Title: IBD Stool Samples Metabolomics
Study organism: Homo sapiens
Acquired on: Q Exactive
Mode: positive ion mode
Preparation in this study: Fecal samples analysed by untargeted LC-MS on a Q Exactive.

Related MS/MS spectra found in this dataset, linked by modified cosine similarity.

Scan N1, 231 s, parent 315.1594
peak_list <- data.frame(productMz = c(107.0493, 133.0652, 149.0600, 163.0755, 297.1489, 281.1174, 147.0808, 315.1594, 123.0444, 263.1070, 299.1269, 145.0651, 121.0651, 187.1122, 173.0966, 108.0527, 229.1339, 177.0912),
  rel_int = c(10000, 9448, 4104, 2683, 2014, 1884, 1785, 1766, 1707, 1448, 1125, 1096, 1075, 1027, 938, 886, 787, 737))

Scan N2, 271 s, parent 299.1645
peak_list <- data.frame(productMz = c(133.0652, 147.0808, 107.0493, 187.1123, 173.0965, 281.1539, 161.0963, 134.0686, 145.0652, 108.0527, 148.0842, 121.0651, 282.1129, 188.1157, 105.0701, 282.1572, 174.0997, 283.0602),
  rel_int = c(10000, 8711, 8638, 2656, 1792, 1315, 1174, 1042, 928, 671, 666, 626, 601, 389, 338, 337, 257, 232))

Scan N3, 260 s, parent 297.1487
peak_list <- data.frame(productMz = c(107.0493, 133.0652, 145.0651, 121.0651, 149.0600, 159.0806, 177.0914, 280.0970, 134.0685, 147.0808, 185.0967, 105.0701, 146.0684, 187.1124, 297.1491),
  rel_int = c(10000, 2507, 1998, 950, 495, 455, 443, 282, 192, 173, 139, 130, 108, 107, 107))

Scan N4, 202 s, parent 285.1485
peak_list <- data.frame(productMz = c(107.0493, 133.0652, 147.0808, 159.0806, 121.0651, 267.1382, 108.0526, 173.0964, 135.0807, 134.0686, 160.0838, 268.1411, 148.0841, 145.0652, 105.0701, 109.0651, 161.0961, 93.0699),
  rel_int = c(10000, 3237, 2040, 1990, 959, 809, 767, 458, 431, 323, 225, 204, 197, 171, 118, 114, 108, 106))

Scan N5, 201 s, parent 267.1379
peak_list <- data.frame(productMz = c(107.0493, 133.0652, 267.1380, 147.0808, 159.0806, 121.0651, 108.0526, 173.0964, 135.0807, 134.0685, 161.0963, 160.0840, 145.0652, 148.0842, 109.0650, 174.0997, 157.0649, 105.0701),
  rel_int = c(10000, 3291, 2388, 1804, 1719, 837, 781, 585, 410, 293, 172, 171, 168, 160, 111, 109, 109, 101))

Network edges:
N4 - N5: 18.0107 (+H2O)
N2 - N4: 14.0159 (+CH2)
N3 - N4: 12.0002 (+C)
N1 - N2: 15.9949 (+O)

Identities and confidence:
N4: Assigned ions: 267.1382 C18H19O2+, 159.0806 C11H11O+, 147.0808 C10H11O+, 133.0652 C9H9O+, 121.0651 C8H9O+, 107.0493 C7H7O+. C18H22O4, seen as [M+H-H2O]+. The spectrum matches Enterodiol, OCC(Cc1cccc(O)c1)C(CO)Cc1cccc(O)c1 (MSI level 2).
N5: Peaks explained: 173.0964 C12H13O+, 159.0806 C11H11O+, 147.0808 C10H11O+, 133.0652 C9H9O+, 121.0651 C8H9O+, 107.0493 C7H7O+. Composition C18H19O2+; not identified further. Confidence 1.00.
N2: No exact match. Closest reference: Enterodiol, OCC(Cc1cccc(O)c1)C(CO)Cc1cccc(O)c1 ([M+H-H2O]+ 285.1485), shifted by +14.0157 (+CH2). 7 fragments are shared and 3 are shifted. That gives C19H23O3+. Likely change: one more CH2 (methylated form or homolog). The scaffold is a hypothesis.
N3: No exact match. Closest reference: Enterodiol, OCC(Cc1cccc(O)c1)C(CO)Cc1cccc(O)c1 ([M+H-H2O]+ 285.1485), shifted by +12.0000 (+C). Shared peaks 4, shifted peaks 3. That gives C19H21O3+. The formula is firmer than the structure.
N1: Composition C19H23O4+; not identified further.
